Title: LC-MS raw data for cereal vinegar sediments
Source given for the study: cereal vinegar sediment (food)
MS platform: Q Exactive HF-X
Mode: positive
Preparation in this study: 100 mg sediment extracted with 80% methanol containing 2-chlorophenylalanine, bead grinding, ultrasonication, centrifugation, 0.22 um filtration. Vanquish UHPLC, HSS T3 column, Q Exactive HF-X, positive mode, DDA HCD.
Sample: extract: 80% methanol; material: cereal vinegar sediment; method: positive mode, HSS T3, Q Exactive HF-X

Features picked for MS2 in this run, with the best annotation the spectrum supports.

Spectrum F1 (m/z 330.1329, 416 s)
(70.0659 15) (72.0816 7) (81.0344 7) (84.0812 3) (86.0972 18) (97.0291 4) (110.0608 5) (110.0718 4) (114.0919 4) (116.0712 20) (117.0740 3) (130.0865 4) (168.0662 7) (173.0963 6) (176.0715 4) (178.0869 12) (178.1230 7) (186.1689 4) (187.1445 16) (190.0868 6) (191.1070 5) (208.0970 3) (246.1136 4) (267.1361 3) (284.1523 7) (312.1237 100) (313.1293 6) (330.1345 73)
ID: Fragments: 312.1237 C18H18NO4+, 116.0712 C5H10NO2+, 86.0972 C5H12N+, 70.0659 C4H8N+. Ion formula probably C18H20NO5+.

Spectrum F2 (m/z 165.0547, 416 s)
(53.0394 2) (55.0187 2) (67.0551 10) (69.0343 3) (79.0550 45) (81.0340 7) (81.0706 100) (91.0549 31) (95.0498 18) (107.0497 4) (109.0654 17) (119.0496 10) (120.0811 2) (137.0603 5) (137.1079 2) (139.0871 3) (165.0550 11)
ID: The ion is C9H9O3+.

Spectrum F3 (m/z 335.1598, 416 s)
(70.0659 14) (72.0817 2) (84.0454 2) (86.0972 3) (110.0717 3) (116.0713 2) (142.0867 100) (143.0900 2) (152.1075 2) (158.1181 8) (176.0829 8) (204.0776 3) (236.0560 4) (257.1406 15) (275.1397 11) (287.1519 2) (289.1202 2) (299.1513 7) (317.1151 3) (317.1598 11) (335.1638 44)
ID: Main product ions: 275.1397 C15H19N2O3+, 158.1181 C8H16NO2+, 142.0867 C7H12NO2+, 70.0659 C4H8N+. C17H23N2O5+; most likely C17H22N2O5 as [M+H]+. No structure assigned. Class: Carboxylic acids and derivatives.

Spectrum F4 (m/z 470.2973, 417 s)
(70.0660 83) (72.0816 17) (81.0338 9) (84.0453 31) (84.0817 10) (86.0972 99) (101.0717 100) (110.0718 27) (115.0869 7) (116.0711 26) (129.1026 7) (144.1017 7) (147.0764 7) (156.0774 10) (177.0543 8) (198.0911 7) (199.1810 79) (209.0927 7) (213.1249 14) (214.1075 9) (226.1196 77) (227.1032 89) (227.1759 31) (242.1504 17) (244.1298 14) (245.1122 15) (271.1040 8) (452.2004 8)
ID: Fragment formulas: 227.1032 C10H15N2O4+, 226.1196 C10H16N3O3+, 199.1810 C11H23N2O+, 101.0717 C4H9N2O+, 86.0972 C5H12N+, 70.0660 C4H8N+. C22H40N5O6+; most likely C22H39N5O6 as [M+H]+. No structure assigned.

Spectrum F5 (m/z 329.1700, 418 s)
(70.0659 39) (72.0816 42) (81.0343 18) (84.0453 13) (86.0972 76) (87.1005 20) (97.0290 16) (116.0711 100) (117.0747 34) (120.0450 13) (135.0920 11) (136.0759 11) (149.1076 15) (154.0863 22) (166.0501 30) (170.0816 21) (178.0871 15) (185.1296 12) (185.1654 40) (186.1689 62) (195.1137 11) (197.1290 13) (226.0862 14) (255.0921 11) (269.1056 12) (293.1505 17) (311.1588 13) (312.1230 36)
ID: The ion is C15H25N2O6+. This ion alone may not settle the call.

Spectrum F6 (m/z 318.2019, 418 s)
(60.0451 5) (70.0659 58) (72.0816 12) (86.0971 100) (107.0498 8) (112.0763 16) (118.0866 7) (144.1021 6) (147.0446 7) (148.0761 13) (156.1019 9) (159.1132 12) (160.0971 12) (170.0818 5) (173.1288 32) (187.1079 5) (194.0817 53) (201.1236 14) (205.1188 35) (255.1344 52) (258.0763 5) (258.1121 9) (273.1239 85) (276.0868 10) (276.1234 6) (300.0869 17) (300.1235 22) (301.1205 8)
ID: Peaks explained: 255.1344 C12H19N2O4+, 86.0971 C5H12N+, 70.0659 C4H8N+. C14H28N3O5+; most likely C14H27N3O5 as [M+H]+. No structure assigned.

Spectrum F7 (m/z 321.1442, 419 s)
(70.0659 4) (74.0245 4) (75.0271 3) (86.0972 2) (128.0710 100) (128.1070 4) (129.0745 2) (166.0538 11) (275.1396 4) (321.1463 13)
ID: Main product ions: 128.1070 C7H14NO+, 128.0710 C6H10NO2+, 70.0659 C4H8N+. C16H21N2O5+; most likely C16H20N2O5 as [M+H]+. No structure assigned. Class: Carboxylic acids and derivatives.
Candidates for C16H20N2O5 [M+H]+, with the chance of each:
- O=C(CN1CCCC1C(=O)O)NC(Cc1ccccc1)C(=O)O (in silico), p=0.19
- other, p=0.81

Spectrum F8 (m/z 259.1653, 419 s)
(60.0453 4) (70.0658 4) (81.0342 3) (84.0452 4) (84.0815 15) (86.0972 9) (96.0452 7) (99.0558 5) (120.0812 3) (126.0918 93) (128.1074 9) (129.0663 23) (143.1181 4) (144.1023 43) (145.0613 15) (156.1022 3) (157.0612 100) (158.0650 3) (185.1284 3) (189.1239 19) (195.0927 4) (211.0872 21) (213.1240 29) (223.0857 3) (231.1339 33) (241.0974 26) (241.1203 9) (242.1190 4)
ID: Fragments: 231.1339 C10H19N2O4+, 213.1240 C10H17N2O3+, 157.0612 C6H9N2O3+, 144.1023 C7H14NO2+, 129.0663 C5H9N2O2+, 126.0918 C7H12NO+. C12H23N2O4+; most likely C12H22N2O4 as [M+H]+. No structure assigned.

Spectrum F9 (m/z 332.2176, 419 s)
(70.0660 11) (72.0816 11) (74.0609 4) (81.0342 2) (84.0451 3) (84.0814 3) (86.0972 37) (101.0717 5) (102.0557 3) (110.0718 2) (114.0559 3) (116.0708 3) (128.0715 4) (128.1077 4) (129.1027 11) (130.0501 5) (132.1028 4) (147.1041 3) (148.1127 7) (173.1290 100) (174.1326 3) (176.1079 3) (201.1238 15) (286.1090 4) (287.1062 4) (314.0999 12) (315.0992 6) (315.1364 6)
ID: Assigned ions: 201.1238 C9H17N2O3+, 173.1290 C8H17N2O2+, 129.1027 C6H13N2O+, 86.0972 C5H12N+, 72.0816 C4H10N+, 70.0660 C4H8N+. C15H30N3O5+; most likely C15H29N3O5 as [M+H]+. No structure assigned.

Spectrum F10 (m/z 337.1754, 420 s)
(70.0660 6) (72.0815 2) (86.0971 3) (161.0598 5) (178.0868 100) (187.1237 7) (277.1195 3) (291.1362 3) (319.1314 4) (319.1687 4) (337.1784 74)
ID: Peaks explained: 187.1237 C12H15N2+, 178.0868 C10H12NO2+, 70.0660 C4H8N+. C17H25N2O5+; most likely C17H24N2O5 as [M+H]+. No structure assigned. Class: Carboxylic acids and derivatives.

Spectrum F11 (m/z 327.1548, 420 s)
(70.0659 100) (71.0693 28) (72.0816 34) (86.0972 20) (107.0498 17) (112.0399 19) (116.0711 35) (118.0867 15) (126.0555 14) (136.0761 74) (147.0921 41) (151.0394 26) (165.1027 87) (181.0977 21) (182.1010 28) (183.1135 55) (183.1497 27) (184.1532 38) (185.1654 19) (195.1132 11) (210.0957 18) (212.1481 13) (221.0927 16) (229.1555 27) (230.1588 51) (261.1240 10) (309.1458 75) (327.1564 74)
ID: Fragment formulas: 309.1458 C15H21N2O5+, 165.1027 C9H13N2O+, 136.0761 C8H10NO+, 70.0659 C4H8N+. C15H23N2O6+; most likely C15H22N2O6 as [M+H]+. No structure assigned.

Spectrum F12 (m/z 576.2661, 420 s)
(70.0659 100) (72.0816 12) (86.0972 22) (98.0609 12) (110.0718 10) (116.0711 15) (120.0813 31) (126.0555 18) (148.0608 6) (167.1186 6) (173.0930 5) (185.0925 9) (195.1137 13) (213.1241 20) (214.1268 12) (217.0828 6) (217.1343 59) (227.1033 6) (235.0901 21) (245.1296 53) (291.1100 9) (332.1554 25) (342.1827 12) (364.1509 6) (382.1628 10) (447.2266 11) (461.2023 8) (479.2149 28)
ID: Main product ions: 245.1296 C14H17N2O2+, 217.1343 C13H17N2O+, 70.0659 C4H8N+. C27H38N5O9+; most likely C27H37N5O9 as [M+H]+. No structure assigned. Class: Polypeptides.
